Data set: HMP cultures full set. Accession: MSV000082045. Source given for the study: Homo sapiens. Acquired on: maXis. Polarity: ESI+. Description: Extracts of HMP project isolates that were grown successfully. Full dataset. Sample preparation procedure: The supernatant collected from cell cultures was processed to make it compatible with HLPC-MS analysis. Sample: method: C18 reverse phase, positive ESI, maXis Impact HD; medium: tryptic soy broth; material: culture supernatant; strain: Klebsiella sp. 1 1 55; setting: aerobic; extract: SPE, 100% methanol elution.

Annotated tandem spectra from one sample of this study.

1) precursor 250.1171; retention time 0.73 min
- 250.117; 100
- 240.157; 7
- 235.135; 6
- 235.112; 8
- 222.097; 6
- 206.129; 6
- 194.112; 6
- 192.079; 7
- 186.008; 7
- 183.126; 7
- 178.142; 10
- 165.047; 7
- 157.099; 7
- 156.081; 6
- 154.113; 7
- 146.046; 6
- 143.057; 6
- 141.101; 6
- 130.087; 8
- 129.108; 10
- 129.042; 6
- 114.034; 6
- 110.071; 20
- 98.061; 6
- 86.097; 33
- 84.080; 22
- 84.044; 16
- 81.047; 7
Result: Composition C10H17N3NaO3+; not identified further. Likely class: Carboxylic acids and derivatives. This ion alone may not settle the call. Estimated probability 0.95.
Peak formulas, by exact mass: 250.117 C10H17N3NaO3+ precursor; 146.046 C8H6N2O+•; 143.057 C7H8N2Na+ (loss of C3H9NO3); 141.101 C5H14N2NaO+ (loss of C5H3NO2); 130.087 C6H12NO2+ (loss of C4H5N2NaO); 129.042 C6H6N2Na+ (loss of C4H11NO3); 110.071 C5H8N3+ (loss of C5H9NaO3); 98.061 C5H8NO+ (loss of C5H9N2NaO2); 86.097 C5H12N+ (loss of C5H5N2NaO3); 84.080 C5H10N+ (loss of C5H7N2NaO3); 84.044 C4H6NO+ (loss of C6H11N2NaO2)

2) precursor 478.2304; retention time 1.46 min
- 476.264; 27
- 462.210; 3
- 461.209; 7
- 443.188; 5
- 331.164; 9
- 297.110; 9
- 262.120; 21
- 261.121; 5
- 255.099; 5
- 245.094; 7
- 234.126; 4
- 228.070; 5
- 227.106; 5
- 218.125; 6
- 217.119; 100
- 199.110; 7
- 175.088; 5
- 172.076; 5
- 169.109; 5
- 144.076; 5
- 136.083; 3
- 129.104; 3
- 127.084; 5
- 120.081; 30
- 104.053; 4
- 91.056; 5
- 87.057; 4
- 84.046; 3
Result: Ion C22H32N5O7+, likely [M+H]+ of C22H31N5O7; structure open. Estimated probability 0.94.
Peak formulas, by exact mass: 443.188 C22H27N4O6+ (loss of H2O + NH3); 331.164 C18H23N2O4+ (loss of C4H9N3O3); 227.106 C15H15O2+; 217.119 C9H17N2O4+; 172.076 C11H10NO+; 144.076 C5H10N3O2+; 120.081 C8H10N+
Candidates for C22H31N5O7 [M+H]+, with the chance of each: CC(O)C(NC(=O)C1CCCN1C(=O)C(CC(N)=O)NC(=O)C(N)Cc1ccccc1)C(=O)O (in silico) (20%); not listed (80%)

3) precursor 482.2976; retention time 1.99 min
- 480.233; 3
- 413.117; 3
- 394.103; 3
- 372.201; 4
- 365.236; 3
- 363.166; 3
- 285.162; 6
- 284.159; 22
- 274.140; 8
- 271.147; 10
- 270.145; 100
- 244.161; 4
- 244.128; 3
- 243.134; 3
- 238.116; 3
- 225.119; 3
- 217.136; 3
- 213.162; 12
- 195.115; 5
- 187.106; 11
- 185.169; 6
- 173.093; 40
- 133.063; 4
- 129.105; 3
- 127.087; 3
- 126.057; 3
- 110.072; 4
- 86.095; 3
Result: Ion C23H40N5O6+, likely [M+H]+ of C23H39N5O6; structure open. Estimated probability 0.93.
Peak formulas, by exact mass: 284.159 C13H22N3O4+ (loss of C10H18N2O2); 274.140 C11H20N3O5+; 270.145 C12H20N3O4+; 213.162 C16H21+; 173.093 C10H11N3+•

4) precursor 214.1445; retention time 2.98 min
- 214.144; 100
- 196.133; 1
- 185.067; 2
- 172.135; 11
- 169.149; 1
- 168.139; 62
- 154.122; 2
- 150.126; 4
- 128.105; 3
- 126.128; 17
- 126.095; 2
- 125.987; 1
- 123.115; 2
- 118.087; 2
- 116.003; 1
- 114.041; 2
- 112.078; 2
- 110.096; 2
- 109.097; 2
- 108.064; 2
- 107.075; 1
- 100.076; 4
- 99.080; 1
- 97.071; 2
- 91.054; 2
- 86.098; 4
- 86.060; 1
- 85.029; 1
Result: Ion C11H20NO3+, likely [M+H]+ of C11H19NO3; structure open. Estimated probability 0.94.
Peak formulas, by exact mass: 214.144 C11H20NO3+ precursor; 168.139 C10H18NO+ (loss of CH2O2); 126.128 C8H16N+ (loss of C3H4O3); 100.076 C5H10NO+ (loss of C6H10O2)
Candidates for C11H19NO3 [M+H]+, with the chance of each: 4-methyl-2-[[(Z)-4-oxopent-2-en-2-yl]amino]pentanoic acid, CC(=O)C=C(C)NC(CC(C)C)C(=O)O (30%); CCC(C)C(NC(C)=CC(C)=O)C(=O)O (in silico) (3%); not listed (67%)
